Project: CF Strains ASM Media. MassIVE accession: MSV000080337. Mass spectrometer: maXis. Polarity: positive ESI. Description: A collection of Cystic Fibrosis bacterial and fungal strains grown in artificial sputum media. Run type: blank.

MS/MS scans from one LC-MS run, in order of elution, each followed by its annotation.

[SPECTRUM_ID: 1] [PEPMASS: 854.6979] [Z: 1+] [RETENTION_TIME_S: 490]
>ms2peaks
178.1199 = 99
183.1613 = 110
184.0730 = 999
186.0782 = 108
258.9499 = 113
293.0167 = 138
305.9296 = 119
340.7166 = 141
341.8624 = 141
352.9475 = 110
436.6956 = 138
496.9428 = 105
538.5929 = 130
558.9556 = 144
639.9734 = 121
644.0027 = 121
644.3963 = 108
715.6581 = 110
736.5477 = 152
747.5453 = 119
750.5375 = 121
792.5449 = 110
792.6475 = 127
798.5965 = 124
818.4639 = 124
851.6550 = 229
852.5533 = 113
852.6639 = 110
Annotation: [M+H]+ of PC O-42:3, C50H96NO7P (rule-based lipid annotation).
Peak assignments: 184.0730 C5H15NO4P+ | 538.5929 C36H76NO+

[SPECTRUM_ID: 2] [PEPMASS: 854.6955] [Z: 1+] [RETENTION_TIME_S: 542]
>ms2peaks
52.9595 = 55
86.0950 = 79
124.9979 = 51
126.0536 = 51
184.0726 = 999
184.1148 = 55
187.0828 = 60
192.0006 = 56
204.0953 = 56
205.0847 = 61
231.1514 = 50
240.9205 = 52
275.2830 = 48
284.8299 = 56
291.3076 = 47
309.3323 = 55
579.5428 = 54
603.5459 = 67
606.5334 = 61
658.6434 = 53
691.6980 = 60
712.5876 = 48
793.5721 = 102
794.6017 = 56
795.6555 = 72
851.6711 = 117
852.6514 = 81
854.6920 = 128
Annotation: [M+H]+ of PC O-42:3, C50H96NO7P (rule-based lipid annotation).
Peak assignments: 184.0726 C5H15NO4P+ | 205.0847 C12H13O3+ | 603.5459 C36H76O4P+ | 691.6980 C46H91O3+ | 854.6920 C50H97NO7P+ precursor

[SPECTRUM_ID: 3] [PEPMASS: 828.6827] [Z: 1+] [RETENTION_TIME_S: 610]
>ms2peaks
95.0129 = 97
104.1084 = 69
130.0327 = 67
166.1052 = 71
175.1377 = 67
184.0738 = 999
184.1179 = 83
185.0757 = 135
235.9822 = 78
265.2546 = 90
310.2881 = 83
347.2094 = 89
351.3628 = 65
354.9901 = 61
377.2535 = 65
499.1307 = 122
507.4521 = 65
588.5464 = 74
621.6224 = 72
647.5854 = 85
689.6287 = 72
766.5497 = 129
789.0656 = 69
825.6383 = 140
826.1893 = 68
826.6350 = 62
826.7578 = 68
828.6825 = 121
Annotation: Level 3: PC O-40:2 | C48H94NO7P | [M+H]+. Only the total of carbons and double bonds is known.
Peak assignments: 95.0129 C5H3O2+ | 184.0738 C5H15NO4P+ | 265.2546 C18H33O+ | 351.3628 C24H47O+ | 507.4521 C29H64O4P+ | 588.5464 C35H75NO3P+ | 621.6224 C41H81O3+ | 828.6825 C48H95NO7P+ precursor

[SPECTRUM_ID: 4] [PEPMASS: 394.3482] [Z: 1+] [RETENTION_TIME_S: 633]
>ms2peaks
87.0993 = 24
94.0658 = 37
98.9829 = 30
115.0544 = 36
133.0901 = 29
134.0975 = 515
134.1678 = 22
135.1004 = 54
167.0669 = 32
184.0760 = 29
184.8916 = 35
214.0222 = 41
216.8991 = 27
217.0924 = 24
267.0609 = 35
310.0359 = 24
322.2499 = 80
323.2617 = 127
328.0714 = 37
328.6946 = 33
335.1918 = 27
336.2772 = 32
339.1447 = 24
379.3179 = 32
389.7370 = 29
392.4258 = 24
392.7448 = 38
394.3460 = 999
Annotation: Ion C28H44N+, likely [M+H]+ of C28H43N; structure open. Class: Benzene and substituted derivatives. Estimated probability 0.95.
Peak assignments: 94.0658 C6H8N+ | 115.0544 C9H7+ | 134.0975 C9H12N+ | 394.3460 C28H44N+ precursor
Possible structures for C28H43N [M+H]+ (probability): DODPA, CC(C)(C)CC(C)(C)c1ccc(Nc2ccc(C(C)(C)CC(C)(C)C)cc2)cc1: 0.30 | CCC(C)CC(C)(C)c1ccc(Nc2ccc(C(C)(C)CC(C)(C)C)cc2)cc1: 0.04 | other: 0.66

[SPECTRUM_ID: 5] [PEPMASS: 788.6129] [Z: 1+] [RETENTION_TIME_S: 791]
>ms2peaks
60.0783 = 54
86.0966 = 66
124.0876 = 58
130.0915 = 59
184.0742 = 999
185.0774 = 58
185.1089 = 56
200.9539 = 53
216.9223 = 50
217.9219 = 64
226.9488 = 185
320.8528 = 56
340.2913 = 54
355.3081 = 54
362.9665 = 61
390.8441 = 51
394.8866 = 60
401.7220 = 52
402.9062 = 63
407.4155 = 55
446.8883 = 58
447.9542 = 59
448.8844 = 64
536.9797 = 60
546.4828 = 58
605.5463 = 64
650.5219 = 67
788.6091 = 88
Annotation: [M+H]+ of PC 36:1, C44H86NO8P (rule-based lipid annotation).
Peak assignments: 86.0966 C5H12N+ | 788.6091 C44H87NO8P+ precursor

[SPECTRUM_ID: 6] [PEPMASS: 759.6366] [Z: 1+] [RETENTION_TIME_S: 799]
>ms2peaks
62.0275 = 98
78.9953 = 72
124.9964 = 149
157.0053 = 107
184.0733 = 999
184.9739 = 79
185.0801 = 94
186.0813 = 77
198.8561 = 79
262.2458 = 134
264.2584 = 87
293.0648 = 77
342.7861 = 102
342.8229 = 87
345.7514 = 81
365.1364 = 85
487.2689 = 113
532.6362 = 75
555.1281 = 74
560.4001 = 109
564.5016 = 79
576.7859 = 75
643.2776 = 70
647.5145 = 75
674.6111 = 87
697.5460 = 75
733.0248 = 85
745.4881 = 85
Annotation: sphingomyelin; SM 38:1;O2; C43H87N2O6P; [M+H]+.
Peak assignments: 157.0053 C6H6O3P+ | 184.0733 C5H15NO4P+ | 647.5145 C35H72N2O6P+
